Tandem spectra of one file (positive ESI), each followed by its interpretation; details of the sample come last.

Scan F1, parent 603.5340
93.070(0.141) [C7H9+]
95.085(0.641) [C7H11+]
97.101(0.334) [C7H13+]
107.086(0.146) [C8H11+]
109.101(0.413) [C8H13+]
111.117(0.164) [C8H15+]
121.101(0.449) [C9H13+]
123.117(0.164) [C9H15+]
135.117(0.465) [C10H15+]
149.133(0.237) [C11H17+]
151.148(0.093) [C11H19+]
247.242(0.216) [C18H31+]
265.253(0.387) [C18H33O+]
603.535(1.000) [C39H71O4+ precursor]
Assignment: The ion is C39H71O4+. Estimated probability 1.00. Observed at 27.8 min.

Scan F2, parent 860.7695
95.085(0.231) [C7H11+]
97.101(0.118) [C7H13+]
109.101(0.160) [C8H13+]
121.101(0.196) [C9H13+]
123.117(0.109) [C9H15+]
135.117(0.211) [C10H15+]
149.133(0.104) [C11H17+]
237.222(0.157) [C16H29O+]
251.237(0.103) [C17H31O+]
265.253(0.161) [C18H33O+]
561.489(1.000) [C36H65O4+]
563.505(0.239) [C36H67O4+]
575.504(0.815) [C37H67O4+]
589.520(0.931) [C38H69O4+]
Assignment: Level 3: TG 51:3 | C54H98O6 | [M+NH4]+. Observed at 27.5 min.

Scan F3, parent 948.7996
311.264(0.048)
339.303(0.051)
575.561(0.044)
599.607(0.048)
601.624(0.279)
603.571(1.000) [C40H75O3+]
625.573(0.156) [C46H73+]
627.572(0.182) [C42H75O3+]
649.580(0.267)
651.591(0.060) [C41H79O5+]
675.583(0.032)
677.596(0.051)
913.817(0.054)
931.820(0.627)
Assignment: The ion is C61H106NO6+. Estimated probability 0.92. Observed at 27.4 min.

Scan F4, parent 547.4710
95.085(0.099) [C7H11+]
97.101(0.067) [C7H13+]
107.086(0.030) [C8H11+]
109.101(0.070) [C8H13+]
111.117(0.037) [C8H15+]
121.101(0.132) [C9H13+]
123.117(0.065) [C9H15+]
135.117(0.133) [C10H15+]
137.133(0.049) [C10H17+]
149.133(0.061) [C11H17+]
219.211(0.090) [C16H27+]
237.222(0.147) [C16H29O+]
311.259(0.060) [C19H35O3+]
547.473(1.000) [C35H63O4+ precursor]
Assignment: The ion is C35H63O4+. Estimated probability 0.97. Observed at 27.3 min.

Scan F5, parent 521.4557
95.085(0.492) [C7H11+]
97.101(0.219) [C7H13+]
107.086(0.079) [C8H11+]
109.101(0.385) [C8H13+]
111.117(0.132) [C8H15+]
121.101(0.308) [C9H13+]
123.117(0.219) [C9H15+]
135.117(0.279) [C10H15+]
137.133(0.139) [C10H17+]
149.133(0.110) [C11H17+]
211.206(0.158) [C14H27O+]
219.211(0.101) [C16H27+]
237.222(0.140) [C16H29O+]
521.457(1.000) [C33H61O4+ precursor]
Assignment: The ion is C33H61O4+. Estimated probability 1.00. Observed at 27.3 min.

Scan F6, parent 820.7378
95.085(0.122) [C7H11+]
97.101(0.071) [C7H13+]
109.101(0.089) [C8H13+]
123.117(0.096) [C9H15+]
144.884(0.071)
149.132(0.072) [C11H17+]
237.222(0.175) [C16H29O+]
265.251(0.071)
475.464(0.069)
521.457(0.511) [C33H61O4+]
535.954(0.069)
547.471(0.345) [C35H63O4+]
549.488(1.000) [C35H65O4+]
575.502(0.459) [C37H67O4+]
Assignment: triacylglycerol; TG 48:2; C51H94O6; [M+NH4]+. Only the total of carbons and double bonds is known. Observed at 27.2 min.

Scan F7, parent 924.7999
93.070(0.267) [C7H9+]
95.085(0.570) [C7H11+]
109.101(0.381) [C8H13+]
119.086(0.260) [C9H11+]
121.101(0.523) [C9H13+]
133.101(0.256) [C10H13+]
135.117(0.442) [C10H15+]
203.180(0.255) [C15H23+]
265.253(0.307) [C18H33O+]
339.290(0.594) [C21H39O3+]
575.505(0.334) [C37H67O4+]
601.520(0.642) [C39H69O4+]
603.536(1.000) [C39H71O4+]
625.520(0.646) [C41H69O4+]
Assignment: [M+NH4]+ of TG 56:6, C59H102O6 (rule-based lipid annotation). Observed at 27.7 min.

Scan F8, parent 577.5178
95.085(0.384) [C7H11+]
97.101(0.195) [C7H13+]
107.086(0.057) [C8H11+]
109.101(0.272) [C8H13+]
111.117(0.089) [C8H15+]
121.101(0.190) [C9H13+]
123.117(0.146) [C9H15+]
135.117(0.209) [C10H15+]
137.133(0.076) [C10H17+]
149.133(0.095) [C11H17+]
239.238(0.094) [C16H31O+]
247.243(0.082) [C18H31+]
265.253(0.178) [C18H33O+]
577.519(1.000) [C37H69O4+ precursor]
Assignment: The ion is C37H69O4+. Estimated probability 1.00. Observed at 27.8 min.

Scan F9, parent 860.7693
95.085(0.368) [C7H11+]
109.101(0.251) [C8H13+]
121.101(0.323) [C9H13+]
123.117(0.171) [C9H15+]
135.117(0.297) [C10H15+]
265.253(0.161) [C18H33O+]
339.290(0.233) [C21H39O3+]
549.488(0.198) [C35H65O4+]
561.489(0.916) [C36H65O4+]
563.505(0.664) [C36H67O4+]
575.504(0.888) [C37H67O4+]
587.504(0.371) [C38H67O4+]
589.520(1.000) [C38H69O4+]
601.519(0.186) [C39H69O4+]
Assignment: Lipid: TG 51:3 (C54H98O6, [M+NH4]+). Observed at 27.6 min.

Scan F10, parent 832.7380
95.085(0.309) [C7H11+]
109.101(0.213) [C8H13+]
121.101(0.315) [C9H13+]
135.117(0.283) [C10H15+]
237.222(0.169) [C16H29O+]
311.259(0.241) [C19H35O3+]
533.457(0.218) [C34H61O4+]
535.473(0.440) [C34H63O4+]
547.473(0.426) [C35H63O4+]
559.473(0.167) [C36H63O4+]
561.489(1.000) [C36H65O4+]
573.488(0.190) [C37H65O4+]
575.504(0.269) [C37H67O4+]
587.504(0.165) [C38H67O4+]
Assignment: Level 3: TG 49:3 | C52H94O6 | [M+NH4]+. Observed at 27.2 min.

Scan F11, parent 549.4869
95.085(0.327) [C7H11+]
97.101(0.148) [C7H13+]
109.101(0.237) [C8H13+]
111.117(0.074) [C8H15+]
121.101(0.169) [C9H13+]
123.117(0.148) [C9H15+]
135.117(0.156) [C10H15+]
137.133(0.103) [C10H17+]
149.133(0.075) [C11H17+]
219.211(0.070) [C16H27+]
237.222(0.118) [C16H29O+]
239.238(0.079) [C16H31O+]
265.253(0.053) [C18H33O+]
549.488(1.000) [C35H65O4+ precursor]
Assignment: The ion is C35H65O4+. Estimated probability 0.99. Observed at 27.8 min.

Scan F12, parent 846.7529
95.085(0.123) [C7H11+]
109.101(0.086) [C8H13+]
121.101(0.130) [C9H13+]
123.117(0.068) [C9H15+]
135.117(0.135) [C10H15+]
219.211(0.072) [C16H27+]
237.222(0.155) [C16H29O+]
265.253(0.093) [C18H33O+]
311.258(0.078) [C19H35O3+]
339.289(0.071) [C21H39O3+]
547.473(0.568) [C35H63O4+]
549.488(0.131) [C35H65O4+]
573.490(0.079) [C37H65O4+]
575.504(1.000) [C37H67O4+]
Assignment: [M+NH4]+ of TG 50:3, C53H96O6 (rule-based lipid annotation). Observed at 27.3 min.

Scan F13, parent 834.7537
95.085(0.241) [C7H11+]
97.101(0.111) [C7H13+]
109.101(0.158) [C8H13+]
121.101(0.150) [C9H13+]
123.117(0.111) [C9H15+]
135.117(0.165) [C10H15+]
237.222(0.149) [C16H29O+]
535.473(0.720) [C34H63O4+]
547.473(0.143) [C35H63O4+]
549.489(0.582) [C35H65O4+]
561.490(0.457) [C36H65O4+]
563.505(1.000) [C36H67O4+]
575.505(0.419) [C37H67O4+]
589.521(0.192) [C38H69O4+]
Assignment: triacylglycerol; TG 49:2; C52H96O6; [M+NH4]+. Observed at 27.5 min.

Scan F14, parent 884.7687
93.070(0.292) [C7H9+]
95.085(0.604) [C7H11+]
107.086(0.313) [C8H11+]
109.101(0.398) [C8H13+]
121.101(0.691) [C9H13+]
123.117(0.283) [C9H15+]
135.117(0.614) [C10H15+]
311.259(0.461) [C19H35O3+]
339.290(0.476) [C21H39O3+]
561.489(0.635) [C36H65O4+]
563.505(0.740) [C36H67O4+]
575.504(1.000) [C37H67O4+]
585.489(0.302) [C38H65O4+]
613.520(0.560) [C40H69O4+]
Assignment: triacylglycerol; TG 53:5; C56H98O6; [M+NH4]+. Sum composition; the individual chains are not resolved. Observed at 27.4 min.

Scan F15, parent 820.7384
95.085(0.151) [C7H11+]
109.101(0.111) [C8H13+]
121.101(0.167) [C9H13+]
135.117(0.135) [C10H15+]
219.211(0.127) [C16H27+]
237.222(0.126) [C16H29O+]
311.259(0.129) [C19H35O3+]
313.274(0.240) [C19H37O3+]
521.457(0.137) [C33H61O4+]
523.473(0.179) [C33H63O4+]
547.473(0.480) [C35H63O4+]
549.488(1.000) [C35H65O4+]
575.504(0.157) [C37H67O4+]
577.520(0.117) [C37H69O4+]
Assignment: triacylglycerol; TG 48:2; C51H94O6; [M+NH4]+. Observed at 27.5 min.

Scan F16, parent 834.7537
95.085(0.259) [C7H11+]
97.101(0.129) [C7H13+]
109.101(0.178) [C8H13+]
121.101(0.231) [C9H13+]
123.117(0.131) [C9H15+]
135.117(0.201) [C10H15+]
313.275(0.204) [C19H37O3+]
535.473(0.401) [C34H63O4+]
537.489(0.224) [C34H65O4+]
549.489(0.627) [C35H65O4+]
561.489(0.643) [C36H65O4+]
563.505(1.000) [C36H67O4+]
575.504(0.301) [C37H67O4+]
577.520(0.142) [C37H69O4+]
Assignment: triacylglycerol; TG 49:2; C52H96O6; [M+NH4]+. Observed at 27.7 min.

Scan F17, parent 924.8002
91.054(0.400) [C7H7+]
93.070(0.514) [C7H9+]
95.085(0.967) [C7H11+]
107.085(0.427) [C8H11+]
109.101(0.720) [C8H13+]
119.086(0.407) [C9H11+]
121.101(0.896) [C9H13+]
135.117(0.728) [C10H15+]
339.290(0.722) [C21H39O3+]
575.504(0.884) [C37H67O4+]
601.520(0.582) [C39H69O4+]
625.519(1.000) [C41H69O4+]
627.536(0.523) [C41H71O4+]
653.552(0.697) [C43H73O4+]
Assignment: [M+NH4]+ of TG 56:6, C59H102O6 (rule-based lipid annotation). Only the total of carbons and double bonds is known. Observed at 27.6 min.

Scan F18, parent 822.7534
95.085(0.133) [C7H11+]
109.102(0.106) [C8H13+]
133.000(0.053)
163.929(0.054)
239.237(0.123) [C16H31O+]
281.304(0.055)
422.312(0.053)
494.889(0.053)
523.473(0.463) [C33H63O4+]
524.002(0.057)
549.488(1.000) [C35H65O4+]
551.506(0.237) [C35H67O4+]
577.519(0.371) [C37H69O4+]
736.607(0.053)
Assignment: Lipid: TG 48:1 (C51H96O6, [M+NH4]+). Observed at 27.7 min.

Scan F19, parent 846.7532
95.085(0.562) [C7H11+]
109.101(0.440) [C8H13+]
121.101(0.431) [C9H13+]
123.117(0.276) [C9H15+]
135.117(0.339) [C10H15+]
285.243(0.265) [C17H33O3+]
313.274(0.843) [C19H37O3+]
523.473(0.977) [C33H63O4+]
547.473(0.466) [C35H63O4+]
549.489(1.000) [C35H65O4+]
551.504(0.496) [C35H67O4+]
573.489(0.991) [C37H65O4+]
575.504(0.688) [C37H67O4+]
577.520(0.826) [C37H69O4+]
Assignment: [M+NH4]+ of TG 50:3, C53H96O6 (rule-based lipid annotation). Observed at 27.6 min.

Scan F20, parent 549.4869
93.070(0.086) [C7H9+]
95.085(0.565) [C7H11+]
97.101(0.249) [C7H13+]
109.101(0.382) [C8H13+]
111.117(0.128) [C8H15+]
121.101(0.311) [C9H13+]
123.117(0.246) [C9H15+]
135.117(0.295) [C10H15+]
137.133(0.150) [C10H17+]
149.133(0.129) [C11H17+]
219.211(0.113) [C16H27+]
237.222(0.171) [C16H29O+]
239.237(0.086) [C16H31O+]
549.488(1.000) [C35H65O4+ precursor]
Assignment: The ion is C35H65O4+. Estimated probability 0.99. Observed at 27.2 min.

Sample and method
Species: Homo sapiens
Acquired on: LTQ Orbitrap Velos
Treatment: mock infection (no virus)
Extract: chloroform/methanol lipid phase (MPLEx)
Time: 8 h
Method: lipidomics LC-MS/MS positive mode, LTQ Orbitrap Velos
Material: hepatocarcinoma cell line cells
Project: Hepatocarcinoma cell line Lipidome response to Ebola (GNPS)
Keywords: omics, lipidomics, Ebola
MassIVE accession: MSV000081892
